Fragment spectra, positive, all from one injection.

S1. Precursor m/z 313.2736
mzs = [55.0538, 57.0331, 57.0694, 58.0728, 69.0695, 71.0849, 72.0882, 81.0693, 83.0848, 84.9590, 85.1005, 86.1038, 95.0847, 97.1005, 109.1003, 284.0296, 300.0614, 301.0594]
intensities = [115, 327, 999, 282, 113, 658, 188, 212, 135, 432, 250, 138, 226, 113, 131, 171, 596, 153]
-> The ion is C19H37O3+. Confidence 0.97. RT = 17.8 min.
Peak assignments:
  55.0538 C4H7+
  57.0331 C3H5O+
  57.0694 C4H9+
  69.0695 C5H9+
  71.0849 C5H11+
  81.0693 C6H9+
  83.0848 C6H11+
  85.1005 C6H13+
  95.0847 C7H11+
  97.1005 C7H13+
  109.1003 C8H13+

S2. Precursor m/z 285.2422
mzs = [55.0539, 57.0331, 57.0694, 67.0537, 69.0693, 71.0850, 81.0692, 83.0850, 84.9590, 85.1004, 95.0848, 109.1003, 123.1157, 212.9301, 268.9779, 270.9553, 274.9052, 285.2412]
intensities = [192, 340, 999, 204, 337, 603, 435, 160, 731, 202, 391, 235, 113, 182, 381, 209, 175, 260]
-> The ion is C17H33O3+. Confidence 0.99. RT = 17.8 min.
Peak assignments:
  55.0539 C4H7+
  57.0331 C3H5O+
  57.0694 C4H9+
  67.0537 C5H7+
  69.0693 C5H9+
  71.0850 C5H11+
  81.0692 C6H9+
  83.0850 C6H11+
  85.1004 C6H13+
  95.0848 C7H11+ (C10H22O3 lost)
  109.1003 C8H13+ (C9H20O3 lost)
  123.1157 C9H15+ (C8H18O3 lost)
  285.2412 C17H33O3+ (precursor)

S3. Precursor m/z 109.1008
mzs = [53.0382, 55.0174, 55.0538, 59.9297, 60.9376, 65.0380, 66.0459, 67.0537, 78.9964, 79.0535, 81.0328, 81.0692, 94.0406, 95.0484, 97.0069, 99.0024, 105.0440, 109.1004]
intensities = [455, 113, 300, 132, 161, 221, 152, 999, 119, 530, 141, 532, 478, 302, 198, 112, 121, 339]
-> The ion is C8H13+. Confidence 0.99. RT = 17.8 min.
Peak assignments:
  53.0382 C4H5+ (C4H8 lost)
  55.0538 C4H7+ (C4H6 lost)
  65.0380 C5H5+ (C3H8 lost)
  67.0537 C5H7+ (C3H6 lost)
  79.0535 C6H7+ (C2H6 lost)
  81.0692 C6H9+ (C2H4 lost)
  109.1004 C8H13+ (precursor)

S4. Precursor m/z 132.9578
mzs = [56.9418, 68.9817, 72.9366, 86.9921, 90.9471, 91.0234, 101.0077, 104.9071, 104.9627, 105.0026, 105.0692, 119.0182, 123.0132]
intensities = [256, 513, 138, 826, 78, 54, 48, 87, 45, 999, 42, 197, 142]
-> No annotation. RT = 17.9 min

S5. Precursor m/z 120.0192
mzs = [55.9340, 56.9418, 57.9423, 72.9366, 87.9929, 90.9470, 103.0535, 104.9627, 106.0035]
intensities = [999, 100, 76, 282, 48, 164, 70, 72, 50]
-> No confident match or formula. RT = 17.9 min

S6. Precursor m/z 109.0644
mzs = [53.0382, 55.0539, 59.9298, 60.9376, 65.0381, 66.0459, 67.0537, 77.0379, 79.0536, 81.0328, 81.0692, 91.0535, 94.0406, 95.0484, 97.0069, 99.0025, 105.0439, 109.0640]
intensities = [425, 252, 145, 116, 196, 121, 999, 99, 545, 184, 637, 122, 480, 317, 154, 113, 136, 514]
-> Ion C7H9O+, likely [M+H]+ of C7H8O; structure open. Confidence 0.95. RT = 17.9 min.
Peak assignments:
  53.0382 C4H5+ (C3H4O lost)
  55.0539 C4H7+ (C3H2O lost)
  65.0381 C5H5+ (C2H4O lost)
  67.0537 C5H7+ (C2H2O lost)
  77.0379 C6H5+ (CH4O lost)
  79.0536 C6H7+ (CH2O lost)
  81.0328 C5H5O+ (C2H4 lost)
  81.0692 C6H9+ (CO lost)
  91.0535 C7H7+ (H2O lost)
  94.0406 C6H6O+•
  95.0484 C6H7O+ (CH2 lost)
  109.0640 C7H9O+ (precursor)

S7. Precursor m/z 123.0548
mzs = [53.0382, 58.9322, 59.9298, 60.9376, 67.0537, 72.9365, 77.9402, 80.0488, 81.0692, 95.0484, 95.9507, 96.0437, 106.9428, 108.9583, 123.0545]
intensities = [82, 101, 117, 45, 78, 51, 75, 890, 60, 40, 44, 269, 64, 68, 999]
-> [M+H]+ of C6H6N2O: Nicotinamide, NC(=O)c1cccnc1. Confidence 0.95. RT = 17.9 min.
Structure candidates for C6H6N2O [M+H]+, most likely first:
  Nicotinamide, NC(=O)c1cccnc1, p=0.95
  none of these, p=0.05
Peak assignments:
  53.0382 C4H5+ (C2H2N2O lost)
  67.0537 C5H7+ (CN2O lost)
  80.0488 C5H6N+ (HNCO lost)
  96.0437 C5H6NO+ (HCN lost)
  123.0545 C6H7N2O+ (precursor)

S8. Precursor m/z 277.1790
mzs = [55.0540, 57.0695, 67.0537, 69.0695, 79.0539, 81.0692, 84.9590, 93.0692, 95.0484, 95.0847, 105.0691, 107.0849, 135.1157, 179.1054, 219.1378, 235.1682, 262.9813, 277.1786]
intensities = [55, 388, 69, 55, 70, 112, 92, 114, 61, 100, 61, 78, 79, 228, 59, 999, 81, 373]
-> The ion is C17H25O3+. Confidence 1.00. RT = 17.9 min.
Peak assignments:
  55.0540 C4H7+
  57.0695 C4H9+
  67.0537 C5H7+
  69.0695 C5H9+
  79.0539 C6H7+ (C11H18O3 lost)
  81.0692 C6H9+ (C11H16O3 lost)
  93.0692 C7H9+ (C10H16O3 lost)
  95.0484 C6H7O+ (C11H18O2 lost)
  95.0847 C7H11+ (C10H14O3 lost)
  105.0691 C8H9+ (C9H16O3 lost)
  107.0849 C8H11+ (C9H14O3 lost)
  135.1157 C10H15+ (C7H10O3 lost)
  179.1054 C11H15O2+ (C6H10O lost)
  235.1682 C15H23O2+ (C2H2O lost)
  277.1786 C17H25O3+ (precursor)

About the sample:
Acquired on: Orbitrap Fusion Lumos
Method: C18 HSS T3, positive mode
Run type: blank
Study: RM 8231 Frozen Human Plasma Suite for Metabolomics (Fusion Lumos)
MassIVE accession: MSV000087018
